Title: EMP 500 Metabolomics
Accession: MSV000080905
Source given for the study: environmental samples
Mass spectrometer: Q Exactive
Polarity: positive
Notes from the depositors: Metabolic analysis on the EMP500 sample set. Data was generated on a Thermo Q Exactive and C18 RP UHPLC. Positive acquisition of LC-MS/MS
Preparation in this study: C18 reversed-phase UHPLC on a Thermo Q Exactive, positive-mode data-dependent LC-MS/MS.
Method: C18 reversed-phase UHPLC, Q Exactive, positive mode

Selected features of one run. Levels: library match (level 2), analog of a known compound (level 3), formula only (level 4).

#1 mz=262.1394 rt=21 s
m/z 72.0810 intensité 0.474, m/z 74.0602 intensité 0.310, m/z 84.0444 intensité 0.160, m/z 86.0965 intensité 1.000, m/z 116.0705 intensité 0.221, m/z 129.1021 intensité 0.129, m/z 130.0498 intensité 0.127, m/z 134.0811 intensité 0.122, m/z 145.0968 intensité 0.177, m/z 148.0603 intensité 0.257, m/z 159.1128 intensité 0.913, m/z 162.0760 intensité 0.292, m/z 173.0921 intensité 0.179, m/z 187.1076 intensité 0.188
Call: C10H20N3O5+; most likely C10H19N3O5 as [M+H]+. No structure assigned.
Peak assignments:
187.1076 = C8H15N2O3+
173.0921 = C7H13N2O3+
162.0760 = C6H12NO4+
159.1128 = C7H15N2O2+
148.0603 = C5H10NO4+
145.0968 = C6H13N2O2+
134.0811 = C5H12NO3+
130.0498 = C5H8NO3+
129.1021 = C6H13N2O+
116.0705 = C5H10NO2+
86.0965 = C5H12N+
84.0444 = C4H6NO+
74.0602 = C3H8NO+
72.0810 = C4H10N+

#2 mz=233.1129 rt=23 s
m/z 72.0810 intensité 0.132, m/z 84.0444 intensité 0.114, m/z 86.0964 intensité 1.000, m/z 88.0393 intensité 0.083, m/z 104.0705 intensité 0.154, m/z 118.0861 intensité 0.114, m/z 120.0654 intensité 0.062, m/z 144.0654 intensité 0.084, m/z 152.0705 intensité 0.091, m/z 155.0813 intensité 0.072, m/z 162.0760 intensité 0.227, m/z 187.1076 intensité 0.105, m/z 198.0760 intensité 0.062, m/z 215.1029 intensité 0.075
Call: C9H17N2O5+; most likely C9H16N2O5 as [M+H]+. No structure assigned. Likely class: Carboxylic acids and derivatives.
Peak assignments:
215.1029 = C9H15N2O4+
198.0760 = C9H12NO4+
187.1076 = C8H15N2O3+
162.0760 = C6H12NO4+
155.0813 = C7H11N2O2+
152.0705 = C8H10NO2+
144.0654 = C6H10NO3+
120.0654 = C4H10NO3+
118.0861 = C5H12NO2+
104.0705 = C4H10NO2+
88.0393 = C3H6NO2+
86.0964 = C5H12N+
84.0444 = C4H6NO+
72.0810 = C4H10N+

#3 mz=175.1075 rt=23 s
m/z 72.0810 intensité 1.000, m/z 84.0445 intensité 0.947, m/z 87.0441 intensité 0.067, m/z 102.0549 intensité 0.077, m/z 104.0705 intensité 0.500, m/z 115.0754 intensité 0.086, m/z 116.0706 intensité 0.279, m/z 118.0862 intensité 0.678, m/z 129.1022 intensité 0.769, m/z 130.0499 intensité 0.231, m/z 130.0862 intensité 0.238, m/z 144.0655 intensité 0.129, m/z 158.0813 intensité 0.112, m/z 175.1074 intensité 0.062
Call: C7H15N2O3+; most likely C7H14N2O3 as [M+H]+. No structure assigned. Likely class: Carboxylic acids and derivatives.
Peak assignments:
175.1074 = C7H15N2O3+ (precursor)
158.0813 = C7H12NO3+
144.0655 = C6H10NO3+
130.0862 = C6H12NO2+
130.0499 = C5H8NO3+
129.1022 = C6H13N2O+
118.0862 = C5H12NO2+
116.0706 = C5H10NO2+
115.0754 = C6H11O2+
104.0705 = C4H10NO2+
102.0549 = C4H8NO2+
87.0441 = C4H7O2+
84.0445 = C4H6NO+
72.0810 = C4H10N+

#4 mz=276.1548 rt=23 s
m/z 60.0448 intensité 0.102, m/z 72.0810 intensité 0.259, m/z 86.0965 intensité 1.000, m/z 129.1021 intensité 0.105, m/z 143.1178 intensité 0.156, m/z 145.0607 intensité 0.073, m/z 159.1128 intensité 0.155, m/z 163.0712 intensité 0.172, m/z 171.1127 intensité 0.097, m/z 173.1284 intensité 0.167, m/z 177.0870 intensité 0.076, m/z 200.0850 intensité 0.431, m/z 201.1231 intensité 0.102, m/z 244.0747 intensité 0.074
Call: C11H22N3O5+; most likely C11H21N3O5 as [M+H]+. No structure assigned.
Peak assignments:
201.1231 = C9H17N2O3+
177.0870 = C6H13N2O4+
173.1284 = C8H17N2O2+
171.1127 = C8H15N2O2+
163.0712 = C5H11N2O4+
159.1128 = C7H15N2O2+
145.0607 = C5H9N2O3+
143.1178 = C7H15N2O+
129.1021 = C6H13N2O+
86.0965 = C5H12N+
72.0810 = C4H10N+
60.0448 = C2H6NO+

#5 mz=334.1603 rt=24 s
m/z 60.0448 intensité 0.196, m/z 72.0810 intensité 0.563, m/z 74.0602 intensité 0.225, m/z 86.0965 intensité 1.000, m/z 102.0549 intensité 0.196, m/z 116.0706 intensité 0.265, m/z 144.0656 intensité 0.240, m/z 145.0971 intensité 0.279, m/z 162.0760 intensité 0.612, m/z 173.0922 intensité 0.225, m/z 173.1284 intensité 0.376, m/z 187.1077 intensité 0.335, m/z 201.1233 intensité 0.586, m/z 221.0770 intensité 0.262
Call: C13H24N3O7+; most likely C13H23N3O7 as [M+H]+. No structure assigned.
Peak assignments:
221.0770 = C7H13N2O6+
201.1233 = C9H17N2O3+
187.1077 = C8H15N2O3+
173.1284 = C8H17N2O2+
173.0922 = C7H13N2O3+
162.0760 = C6H12NO4+
145.0971 = C6H13N2O2+
144.0656 = C6H10NO3+
116.0706 = C5H10NO2+
102.0549 = C4H8NO2+
86.0965 = C5H12N+
74.0602 = C3H8NO+
72.0810 = C4H10N+
60.0448 = C2H6NO+

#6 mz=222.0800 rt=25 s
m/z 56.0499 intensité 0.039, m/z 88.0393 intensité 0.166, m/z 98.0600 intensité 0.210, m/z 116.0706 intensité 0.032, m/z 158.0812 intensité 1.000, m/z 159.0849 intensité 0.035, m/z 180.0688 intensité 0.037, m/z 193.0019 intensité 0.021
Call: C8H16NO4S+; most likely C8H15NO4S as [M+H]+. No structure assigned. Likely class: Carboxylic acids and derivatives.
Peak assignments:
158.0812 = C7H12NO3+
98.0600 = C5H8NO+
88.0393 = C3H6NO2+

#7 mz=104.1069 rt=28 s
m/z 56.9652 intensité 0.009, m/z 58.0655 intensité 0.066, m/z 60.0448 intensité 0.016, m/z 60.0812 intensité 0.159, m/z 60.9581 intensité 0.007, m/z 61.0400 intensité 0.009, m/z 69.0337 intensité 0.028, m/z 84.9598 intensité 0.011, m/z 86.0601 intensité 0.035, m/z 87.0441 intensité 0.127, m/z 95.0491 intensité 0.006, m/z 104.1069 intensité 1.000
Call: Best structure, with high confidence: Choline, C[N+](C)(C)CCO (C5H14NO, [M]+). Likely class: Organonitrogen compounds.
Ranked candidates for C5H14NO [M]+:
95% Choline, C[N+](C)(C)CCO
5% other
Peak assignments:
104.1069 = C5H14NO+ (precursor)
60.0812 = C3H10N+ protonated trimethylamine
60.0448 = C2H6NO+
58.0655 = C3H8N+ dimethyliminium

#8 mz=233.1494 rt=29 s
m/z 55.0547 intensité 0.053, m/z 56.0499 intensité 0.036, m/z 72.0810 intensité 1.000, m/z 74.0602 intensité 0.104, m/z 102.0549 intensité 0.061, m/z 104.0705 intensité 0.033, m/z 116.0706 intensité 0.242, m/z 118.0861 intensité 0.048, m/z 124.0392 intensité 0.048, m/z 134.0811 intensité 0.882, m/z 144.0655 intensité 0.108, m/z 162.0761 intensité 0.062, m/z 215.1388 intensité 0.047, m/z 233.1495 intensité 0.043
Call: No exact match. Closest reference: Val-Glu, CC(C)C(N)C(=O)NC(CCC(=O)O)C(=O)O ([M+H]+ 247.1288), shifted by -13.9793 (+H2 -O). So [M+H]+ of C10H20N2O4. Suggests a carbonyl reduced to CH2. The formula is firmer than the structure.
Peak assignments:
233.1495 = C10H21N2O4+ (precursor)
134.0811 = C5H12NO3+
116.0706 = C5H10NO2+
102.0549 = C4H8NO2+
72.0810 = C4H10N+
55.0547 = C4H7+

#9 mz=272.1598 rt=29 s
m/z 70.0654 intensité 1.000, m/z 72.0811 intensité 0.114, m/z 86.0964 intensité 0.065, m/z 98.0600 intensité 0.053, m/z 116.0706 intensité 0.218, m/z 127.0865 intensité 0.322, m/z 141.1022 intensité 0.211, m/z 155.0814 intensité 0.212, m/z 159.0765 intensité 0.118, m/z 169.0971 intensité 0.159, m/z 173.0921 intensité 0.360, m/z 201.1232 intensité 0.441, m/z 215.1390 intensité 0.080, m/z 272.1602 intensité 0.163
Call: Composition C12H22N3O4+; not identified further.
Peak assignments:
272.1602 = C12H22N3O4+ (precursor)
215.1390 = C10H19N2O3+
201.1232 = C9H17N2O3+
173.0921 = C7H13N2O3+
169.0971 = C8H13N2O2+
159.0765 = C6H11N2O3+
155.0814 = C7H11N2O2+
141.1022 = C7H13N2O+
127.0865 = C6H11N2O+
116.0706 = C5H10NO2+
98.0600 = C5H8NO+
86.0964 = C5H12N+
72.0811 = C4H10N+
70.0654 = C4H8N+

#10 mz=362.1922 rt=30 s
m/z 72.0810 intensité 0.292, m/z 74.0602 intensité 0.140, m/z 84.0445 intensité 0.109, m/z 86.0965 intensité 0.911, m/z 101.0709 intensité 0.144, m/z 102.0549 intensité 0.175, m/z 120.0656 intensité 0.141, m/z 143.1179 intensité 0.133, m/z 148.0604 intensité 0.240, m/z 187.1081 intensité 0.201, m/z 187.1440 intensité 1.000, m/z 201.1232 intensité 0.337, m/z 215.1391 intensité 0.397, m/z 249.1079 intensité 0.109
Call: C15H28N3O7+; most likely C15H27N3O7 as [M+H]+. No structure assigned. Likely class: Polypeptides.
Ranked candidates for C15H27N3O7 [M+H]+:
12% Leu-Thr-Glu, CC(C)CC(N)C(=O)NC(C(=O)NC(CCC(=O)O)C(=O)O)C(C)O
9% Ile-Thr-Glu, CCC(C)C(N)C(=O)NC(C(=O)NC(CCC(=O)O)C(=O)O)C(C)O
79% other
Peak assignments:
249.1079 = C9H17N2O6+
215.1391 = C10H19N2O3+
201.1232 = C9H17N2O3+
187.1440 = C9H19N2O2+
187.1081 = C8H15N2O3+
148.0604 = C5H10NO4+
143.1179 = C7H15N2O+
120.0656 = C4H10NO3+
102.0549 = C4H8NO2+
101.0709 = C4H9N2O+
86.0965 = C5H12N+
84.0445 = C4H6NO+
74.0602 = C3H8NO+
72.0810 = C4H10N+

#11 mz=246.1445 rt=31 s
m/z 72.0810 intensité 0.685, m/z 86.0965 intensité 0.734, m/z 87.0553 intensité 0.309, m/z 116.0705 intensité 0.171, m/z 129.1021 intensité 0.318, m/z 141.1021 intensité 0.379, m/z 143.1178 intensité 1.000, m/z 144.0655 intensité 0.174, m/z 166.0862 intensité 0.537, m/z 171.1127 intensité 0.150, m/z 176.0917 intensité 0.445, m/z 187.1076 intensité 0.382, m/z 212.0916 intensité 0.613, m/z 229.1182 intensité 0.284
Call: C10H20N3O4+; most likely C10H19N3O4 as [M+H]+. No structure assigned. Likely class: Carboxylic acids and derivatives.
Peak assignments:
229.1182 = C10H17N2O4+
187.1076 = C8H15N2O3+
176.0917 = C7H14NO4+
171.1127 = C8H15N2O2+
166.0862 = C9H12NO2+
144.0655 = C6H10NO3+
143.1178 = C7H15N2O+
141.1021 = C7H13N2O+
129.1021 = C6H13N2O+
116.0705 = C5H10NO2+
87.0553 = C3H7N2O+
86.0965 = C5H12N+
72.0810 = C4H10N+

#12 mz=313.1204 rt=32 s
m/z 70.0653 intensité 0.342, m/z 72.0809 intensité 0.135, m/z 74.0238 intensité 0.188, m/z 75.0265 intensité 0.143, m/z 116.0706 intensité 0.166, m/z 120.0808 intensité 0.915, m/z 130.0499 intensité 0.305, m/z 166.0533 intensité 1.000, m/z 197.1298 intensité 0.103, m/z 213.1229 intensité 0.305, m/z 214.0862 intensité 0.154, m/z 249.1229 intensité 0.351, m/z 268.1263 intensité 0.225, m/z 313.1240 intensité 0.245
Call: C14H21N2O4S+; most likely C14H20N2O4S as [M+H]+. No structure assigned. Likely class: Carboxylic acids and derivatives.
Ranked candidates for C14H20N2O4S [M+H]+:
52% CS(=O)CCC(NC(=O)C(N)Cc1ccccc1)C(=O)O
48% other
Peak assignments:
313.1240 = C14H21N2O4S+ (precursor)
249.1229 = C13H17N2O3+
214.0862 = C13H12NO2+
213.1229 = C10H17N2O3+
166.0533 = C5H12NO3S+
130.0499 = C5H8NO3+
120.0808 = C8H10N+
116.0706 = C5H10NO2+
75.0265 = C3H7S+
74.0238 = C2H4NO2+
72.0809 = C4H10N+
70.0653 = C4H8N+

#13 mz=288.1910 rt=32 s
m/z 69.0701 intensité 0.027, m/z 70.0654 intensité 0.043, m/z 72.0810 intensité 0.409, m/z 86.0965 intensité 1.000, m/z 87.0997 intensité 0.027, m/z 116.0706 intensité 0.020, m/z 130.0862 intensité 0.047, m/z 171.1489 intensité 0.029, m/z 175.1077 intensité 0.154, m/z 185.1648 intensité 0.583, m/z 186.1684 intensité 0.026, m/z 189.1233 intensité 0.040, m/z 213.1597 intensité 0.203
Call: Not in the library, but it fragments like Leucylvaline (CC(C)CC(N)C(=O)NC(C(=O)O)C(C)C) offset by +57.0215 = +C2H3NO. Formula C13H25N3O4, [M+H]+. Suggests a glycine residue added. The formula is firmer than the structure.
Peak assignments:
189.1233 = C8H17N2O3+
185.1648 = C10H21N2O+
175.1077 = C7H15N2O3+
116.0706 = C5H10NO2+
86.0965 = C5H12N+
72.0810 = C4H10N+
70.0654 = C4H8N+
69.0701 = C5H9+

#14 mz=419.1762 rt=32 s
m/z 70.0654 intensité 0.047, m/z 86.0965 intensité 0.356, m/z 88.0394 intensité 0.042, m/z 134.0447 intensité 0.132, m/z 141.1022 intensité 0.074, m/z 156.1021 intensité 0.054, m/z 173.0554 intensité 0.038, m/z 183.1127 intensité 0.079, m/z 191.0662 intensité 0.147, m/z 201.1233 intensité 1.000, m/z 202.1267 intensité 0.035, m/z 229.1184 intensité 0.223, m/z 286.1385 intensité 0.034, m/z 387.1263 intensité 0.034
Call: C16H27N4O9+; most likely C16H26N4O9 as [M+H]+. No structure assigned. Likely class: Polypeptides.
Ranked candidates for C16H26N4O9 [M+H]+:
10% CC(C)CC(NC(=O)C(N)CC(=O)O)C(=O)NCC(=O)NC(CC(=O)O)C(=O)O (in silico)
90% other
Peak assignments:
229.1184 = C10H17N2O4+
201.1233 = C9H17N2O3+
191.0662 = C6H11N2O5+
183.1127 = C9H15N2O2+
156.1021 = C8H14NO2+
141.1022 = C7H13N2O+
134.0447 = C4H8NO4+
88.0394 = C3H6NO2+
86.0965 = C5H12N+
70.0654 = C4H8N+

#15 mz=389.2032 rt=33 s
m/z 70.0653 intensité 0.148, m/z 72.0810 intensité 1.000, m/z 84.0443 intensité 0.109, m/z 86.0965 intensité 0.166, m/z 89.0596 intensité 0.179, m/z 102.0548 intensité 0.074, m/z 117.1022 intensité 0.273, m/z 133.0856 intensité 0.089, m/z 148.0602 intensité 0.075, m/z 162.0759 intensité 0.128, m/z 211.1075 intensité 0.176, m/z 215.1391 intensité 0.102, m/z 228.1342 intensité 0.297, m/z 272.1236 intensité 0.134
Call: C16H29N4O7+; most likely C16H28N4O7 as [M+H]+. No structure assigned.
Peak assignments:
272.1236 = C11H18N3O5+
228.1342 = C10H18N3O3+
215.1391 = C10H19N2O3+
211.1075 = C10H15N2O3+
162.0759 = C6H12NO4+
148.0602 = C5H10NO4+
133.0856 = C6H13O3+
117.1022 = C5H13N2O+
102.0548 = C4H8NO2+
89.0596 = C4H9O2+
86.0965 = C5H12N+
84.0443 = C4H6NO+
72.0810 = C4H10N+
70.0653 = C4H8N+

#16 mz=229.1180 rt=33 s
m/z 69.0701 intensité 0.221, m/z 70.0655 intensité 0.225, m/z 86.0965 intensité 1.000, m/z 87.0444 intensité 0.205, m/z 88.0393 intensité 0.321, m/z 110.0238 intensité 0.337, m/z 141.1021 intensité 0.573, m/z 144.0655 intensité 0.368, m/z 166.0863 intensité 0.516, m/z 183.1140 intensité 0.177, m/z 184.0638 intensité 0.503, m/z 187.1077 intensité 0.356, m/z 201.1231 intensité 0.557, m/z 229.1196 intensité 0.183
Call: Composition C10H17N2O4+; not identified further. Likely class: Carboxylic acids and derivatives.
Peak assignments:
229.1196 = C10H17N2O4+ (precursor)
201.1231 = C9H17N2O3+
187.1077 = C8H15N2O3+
166.0863 = C9H12NO2+
144.0655 = C6H10NO3+
141.1021 = C7H13N2O+
110.0238 = C5H4NO2+
88.0393 = C3H6NO2+
87.0444 = C4H7O2+
86.0965 = C5H12N+
70.0655 = C4H8N+
69.0701 = C5H9+

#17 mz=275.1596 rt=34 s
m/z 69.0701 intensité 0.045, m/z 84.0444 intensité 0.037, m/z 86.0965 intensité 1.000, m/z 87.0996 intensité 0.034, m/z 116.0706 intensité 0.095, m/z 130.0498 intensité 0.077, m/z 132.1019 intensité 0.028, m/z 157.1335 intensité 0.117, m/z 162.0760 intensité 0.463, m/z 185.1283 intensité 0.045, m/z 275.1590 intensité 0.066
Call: C12H23N2O5+; most likely C12H22N2O5 as [M+H]+. No structure assigned. Likely class: Carboxylic acids and derivatives.
Peak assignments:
275.1590 = C12H23N2O5+ (precursor)
185.1283 = C9H17N2O2+
162.0760 = C6H12NO4+
157.1335 = C8H17N2O+
130.0498 = C5H8NO3+
116.0706 = C5H10NO2+
86.0965 = C5H12N+
69.0701 = C5H9+

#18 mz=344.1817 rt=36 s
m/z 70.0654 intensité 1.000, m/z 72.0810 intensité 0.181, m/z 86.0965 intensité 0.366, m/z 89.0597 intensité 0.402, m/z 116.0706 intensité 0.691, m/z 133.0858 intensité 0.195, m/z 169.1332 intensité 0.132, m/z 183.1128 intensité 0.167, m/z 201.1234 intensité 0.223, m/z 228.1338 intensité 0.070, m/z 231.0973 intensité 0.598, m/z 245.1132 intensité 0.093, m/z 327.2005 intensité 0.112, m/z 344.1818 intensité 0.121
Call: C15H26N3O6+; most likely C15H25N3O6 as [M+H]+. No structure assigned. Likely class: Polypeptides.
Ranked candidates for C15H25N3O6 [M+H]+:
49% Ile-Asp-Pro, CCC(C)C(N)C(=O)NC(CC(=O)O)C(=O)N1CCCC1C(=O)O
11% Leu-Asp-Pro, CC(C)CC(N)C(=O)NC(CC(=O)O)C(=O)N1CCCC1C(=O)O
40% other
Peak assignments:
344.1818 = C15H26N3O6+ (precursor)
245.1132 = C10H17N2O5+
231.0973 = C9H15N2O5+
228.1338 = C10H18N3O3+
201.1234 = C9H17N2O3+
183.1128 = C9H15N2O2+
169.1332 = C9H17N2O+
133.0858 = C6H13O3+
116.0706 = C5H10NO2+
89.0597 = C4H9O2+
86.0965 = C5H12N+
72.0810 = C4H10N+
70.0654 = C4H8N+

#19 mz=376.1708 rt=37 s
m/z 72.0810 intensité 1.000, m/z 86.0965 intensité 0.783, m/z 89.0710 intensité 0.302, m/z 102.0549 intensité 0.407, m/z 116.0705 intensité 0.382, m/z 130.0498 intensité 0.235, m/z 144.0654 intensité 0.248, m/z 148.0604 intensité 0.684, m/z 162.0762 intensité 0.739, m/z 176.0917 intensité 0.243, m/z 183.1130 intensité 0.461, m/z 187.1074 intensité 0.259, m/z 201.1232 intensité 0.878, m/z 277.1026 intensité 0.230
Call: C15H26N3O8+; most likely C15H25N3O8 as [M+H]+. No structure assigned.
Peak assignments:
277.1026 = C10H17N2O7+
201.1232 = C9H17N2O3+
187.1074 = C8H15N2O3+
183.1130 = C9H15N2O2+
176.0917 = C7H14NO4+
162.0762 = C6H12NO4+
148.0604 = C5H10NO4+
144.0654 = C6H10NO3+
130.0498 = C5H8NO3+
116.0705 = C5H10NO2+
102.0549 = C4H8NO2+
89.0710 = C3H9N2O+
86.0965 = C5H12N+
72.0810 = C4H10N+

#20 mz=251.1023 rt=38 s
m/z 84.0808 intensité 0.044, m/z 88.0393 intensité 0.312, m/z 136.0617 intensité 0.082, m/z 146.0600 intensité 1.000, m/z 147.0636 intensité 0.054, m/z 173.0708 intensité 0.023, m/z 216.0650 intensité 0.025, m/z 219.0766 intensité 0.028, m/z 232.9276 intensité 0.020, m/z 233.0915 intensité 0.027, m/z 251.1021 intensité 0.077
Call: C12H15N2O4+; most likely C12H14N2O4 as [M+H]+. No structure assigned.
Ranked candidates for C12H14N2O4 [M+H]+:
10% COC(=O)C(N)CC1(O)C(=O)Nc2ccccc21 (in silico)
90% other
Peak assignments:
251.1021 = C12H15N2O4+ (precursor)
146.0600 = C9H8NO+
88.0393 = C3H6NO2+
84.0808 = C5H10N+

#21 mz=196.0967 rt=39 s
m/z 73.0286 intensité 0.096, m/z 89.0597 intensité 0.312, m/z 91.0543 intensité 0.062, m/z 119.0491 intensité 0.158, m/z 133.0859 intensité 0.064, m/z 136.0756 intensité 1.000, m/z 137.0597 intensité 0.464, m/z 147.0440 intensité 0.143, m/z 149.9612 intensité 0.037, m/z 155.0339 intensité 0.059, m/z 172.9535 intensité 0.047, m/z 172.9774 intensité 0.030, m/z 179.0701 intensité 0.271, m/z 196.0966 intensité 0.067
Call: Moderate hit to Tyrosine methyl ester, COC(=O)C(N)Cc1ccc(O)cc1; C10H13NO3 as [M+H]+. The formula is firmer than the structure. (Organic acids and derivatives / Carboxylic acids and derivatives).
Peak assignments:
196.0966 = C10H14NO3+ (precursor)
179.0701 = C10H11O3+
147.0440 = C9H7O2+
137.0597 = C8H9O2+
136.0756 = C8H10NO+
119.0491 = C8H7O+
91.0543 = C7H7+

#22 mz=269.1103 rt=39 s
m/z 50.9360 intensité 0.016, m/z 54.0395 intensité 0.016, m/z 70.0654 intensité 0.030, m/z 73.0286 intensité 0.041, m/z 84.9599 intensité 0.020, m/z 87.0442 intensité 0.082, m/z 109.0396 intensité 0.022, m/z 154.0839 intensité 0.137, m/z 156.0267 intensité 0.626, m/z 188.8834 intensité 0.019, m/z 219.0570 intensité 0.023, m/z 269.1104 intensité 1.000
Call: C10H18N2NaO5+; most likely C10H18N2O5 as [M+Na]+. No structure assigned.
Peak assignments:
269.1104 = C10H18N2NaO5+ (precursor)
156.0267 = C4H7NNaO4+
154.0839 = C6H13NNaO2+
87.0442 = C4H7O2+
73.0286 = C3H5O2+
70.0654 = C4H8N+

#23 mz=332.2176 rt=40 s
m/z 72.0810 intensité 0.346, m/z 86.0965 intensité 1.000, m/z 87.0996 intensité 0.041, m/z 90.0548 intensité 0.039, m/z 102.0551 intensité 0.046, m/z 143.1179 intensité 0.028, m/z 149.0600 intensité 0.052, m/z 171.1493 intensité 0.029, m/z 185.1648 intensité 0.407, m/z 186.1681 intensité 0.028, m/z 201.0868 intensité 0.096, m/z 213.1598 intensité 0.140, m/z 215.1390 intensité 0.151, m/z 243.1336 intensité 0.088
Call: C15H30N3O5+; most likely C15H29N3O5 as [M+H]+. No structure assigned. Likely class: Polypeptides.
Ranked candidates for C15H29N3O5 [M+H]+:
9% Leu-Val-Thr, CC(C)CC(N)C(=O)NC(C(=O)NC(C(=O)O)C(C)O)C(C)C
5% Val-Leu-Thr, CC(C)CC(NC(=O)C(N)C(C)C)C(=O)NC(C(=O)O)C(C)O
4% Ile-Val-Thr, CCC(C)C(N)C(=O)NC(C(=O)NC(C(=O)O)C(C)O)C(C)C
82% other
Peak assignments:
243.1336 = C11H19N2O4+
215.1390 = C10H19N2O3+
213.1598 = C11H21N2O2+
201.0868 = C8H13N2O4+
185.1648 = C10H21N2O+
149.0600 = C9H9O2+
102.0551 = C4H8NO2+
86.0965 = C5H12N+
72.0810 = C4H10N+

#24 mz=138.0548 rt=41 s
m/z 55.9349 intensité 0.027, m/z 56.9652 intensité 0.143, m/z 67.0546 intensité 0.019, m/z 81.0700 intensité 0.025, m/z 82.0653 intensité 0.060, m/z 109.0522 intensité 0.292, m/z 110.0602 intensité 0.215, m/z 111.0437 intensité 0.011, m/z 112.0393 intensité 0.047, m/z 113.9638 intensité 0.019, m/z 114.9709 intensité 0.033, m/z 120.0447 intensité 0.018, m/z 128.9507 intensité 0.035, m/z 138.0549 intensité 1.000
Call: Composition C7H8NO2+; not identified further.
Peak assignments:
138.0549 = C7H8NO2+ (precursor)
120.0447 = C7H6NO+
112.0393 = C5H6NO2+
110.0602 = C6H8NO+
109.0522 = C6H7NO+•
82.0653 = C5H8N+
67.0546 = C5H7+

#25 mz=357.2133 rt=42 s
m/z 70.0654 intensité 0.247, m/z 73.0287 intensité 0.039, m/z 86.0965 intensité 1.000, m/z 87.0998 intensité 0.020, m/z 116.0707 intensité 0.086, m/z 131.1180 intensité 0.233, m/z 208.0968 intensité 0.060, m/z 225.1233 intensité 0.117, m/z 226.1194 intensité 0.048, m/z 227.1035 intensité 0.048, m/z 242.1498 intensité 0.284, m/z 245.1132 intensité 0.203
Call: C16H29N4O5+; most likely C16H28N4O5 as [M+H]+. No structure assigned.
Ranked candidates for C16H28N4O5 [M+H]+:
29% Ile-Gln-Pro, CCC(C)C(N)C(=O)NC(CCC(N)=O)C(=O)N1CCCC1C(=O)O
6% Leu-Gln-Pro, CC(C)CC(N)C(=O)NC(CCC(N)=O)C(=O)N1CCCC1C(=O)O
65% other
Peak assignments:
245.1132 = C10H17N2O5+
242.1498 = C11H20N3O3+
227.1035 = C10H15N2O4+
226.1194 = C10H16N3O3+
225.1233 = C11H17N2O3+
208.0968 = C11H14NO3+
131.1180 = C6H15N2O+
116.0707 = C5H10NO2+
86.0965 = C5H12N+
70.0654 = C4H8N+

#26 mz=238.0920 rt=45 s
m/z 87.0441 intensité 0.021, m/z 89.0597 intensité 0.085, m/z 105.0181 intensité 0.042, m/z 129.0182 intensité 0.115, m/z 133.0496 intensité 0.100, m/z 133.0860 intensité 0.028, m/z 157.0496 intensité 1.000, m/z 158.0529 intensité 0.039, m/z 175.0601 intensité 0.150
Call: C8H16NO7+; most likely C8H12O7 as [M+NH4]+. No structure assigned.
Peak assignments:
175.0601 = C7H11O5+
157.0496 = C7H9O4+
133.0496 = C5H9O4+
129.0182 = C5H5O4+
105.0181 = C3H5O4+
89.0597 = C4H9O2+

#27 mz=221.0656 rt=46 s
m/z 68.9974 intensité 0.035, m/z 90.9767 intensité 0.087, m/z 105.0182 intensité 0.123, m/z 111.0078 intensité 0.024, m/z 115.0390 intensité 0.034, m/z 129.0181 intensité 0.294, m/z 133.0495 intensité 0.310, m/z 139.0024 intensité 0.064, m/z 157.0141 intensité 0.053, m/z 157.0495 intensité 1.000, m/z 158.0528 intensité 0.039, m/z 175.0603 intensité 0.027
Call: C8H13O7+; most likely C8H12O7 as [M+H]+. No structure assigned. Likely class: Carboxylic acids and derivatives.
Ranked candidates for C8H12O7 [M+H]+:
6% 2-(2-ethoxy-2-oxoethyl)-2-hydroxybutanedioic acid, CCOC(=O)CC(O)(CC(=O)O)C(=O)O
3% 2-ethoxypropane-1,2,3-tricarboxylic acid, CCOC(CC(=O)O)(CC(=O)O)C(=O)O
3% 3-ethoxycarbonyl-3-hydroxypentanedioic acid, CCOC(=O)C(O)(CC(=O)O)CC(=O)O
88% other
Peak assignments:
157.0495 = C7H9O4+
133.0495 = C5H9O4+
129.0181 = C5H5O4+
105.0182 = C3H5O4+

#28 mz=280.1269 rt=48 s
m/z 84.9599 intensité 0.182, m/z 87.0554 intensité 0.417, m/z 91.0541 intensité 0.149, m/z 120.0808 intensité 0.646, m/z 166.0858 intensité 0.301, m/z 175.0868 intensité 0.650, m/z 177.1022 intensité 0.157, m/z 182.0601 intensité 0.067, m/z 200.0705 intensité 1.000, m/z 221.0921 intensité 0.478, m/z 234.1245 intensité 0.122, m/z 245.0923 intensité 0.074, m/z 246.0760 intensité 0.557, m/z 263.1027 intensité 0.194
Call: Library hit: asparaginyl-phenylalanine; C13H17N3O4; [M+H]+; NC(=O)CC(N)C(=O)NC(Cc1ccccc1)C(=O)O. Belongs to Organic acids and derivatives / Carboxylic acids and derivatives.
Peak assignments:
263.1027 = C13H15N2O4+
245.0923 = C13H13N2O3+
234.1245 = C12H16N3O2+
221.0921 = C11H13N2O3+ (piece *C(N)C(=O)NC(Cc1ccccc1)C(=O)O)
200.0705 = C12H10NO2+
182.0601 = C12H8NO+
177.1022 = C10H13N2O+
175.0868 = C10H11N2O+
166.0858 = C9H12NO2+ (piece *NC(Cc1ccccc1)C(=O)O)
120.0808 = C8H10N+ phenylalanine immonium
91.0541 = C7H7+ benzyl/tropylium
87.0554 = C3H7N2O+

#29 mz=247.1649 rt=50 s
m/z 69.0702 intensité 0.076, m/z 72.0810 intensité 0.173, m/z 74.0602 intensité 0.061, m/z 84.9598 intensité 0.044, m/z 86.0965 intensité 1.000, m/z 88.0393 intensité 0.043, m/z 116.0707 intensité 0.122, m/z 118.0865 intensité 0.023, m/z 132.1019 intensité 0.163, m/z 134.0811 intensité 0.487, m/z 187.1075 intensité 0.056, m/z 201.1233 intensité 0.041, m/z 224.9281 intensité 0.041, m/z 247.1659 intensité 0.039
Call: Composition C11H23N2O4+; not identified further. Likely class: Carboxylic acids and derivatives.
Peak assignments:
247.1659 = C11H23N2O4+ (precursor)
201.1233 = C9H17N2O3+
187.1075 = C8H15N2O3+
134.0811 = C5H12NO3+
132.1019 = C6H14NO2+
116.0707 = C5H10NO2+
88.0393 = C3H6NO2+
86.0965 = C5H12N+
74.0602 = C3H8NO+
72.0810 = C4H10N+
69.0702 = C5H9+

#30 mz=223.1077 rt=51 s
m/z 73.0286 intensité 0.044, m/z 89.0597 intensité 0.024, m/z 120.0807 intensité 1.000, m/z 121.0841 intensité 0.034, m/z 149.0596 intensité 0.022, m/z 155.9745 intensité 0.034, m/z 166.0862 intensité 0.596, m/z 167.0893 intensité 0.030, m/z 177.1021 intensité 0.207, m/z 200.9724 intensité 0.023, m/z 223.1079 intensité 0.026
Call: Neutral formula C11H14N2O3 ([M+H]+); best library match Glycyl-L-phenylalanine, SMILES c1ccccc1CC(NC(=O)CN)C(=O)O. A positional isomer or stereoisomer could give the same spectrum. (Organic acids and derivatives / Carboxylic acids and derivatives).
Peak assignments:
223.1079 = C11H15N2O3+ (precursor)
177.1021 = C10H13N2O+
166.0862 = C9H12NO2+ (piece *NC(Cc1ccccc1)C(=O)O)
149.0596 = C9H9O2+ (piece *C(Cc1ccccc1)C(=O)O)
120.0807 = C8H10N+ phenylalanine immonium
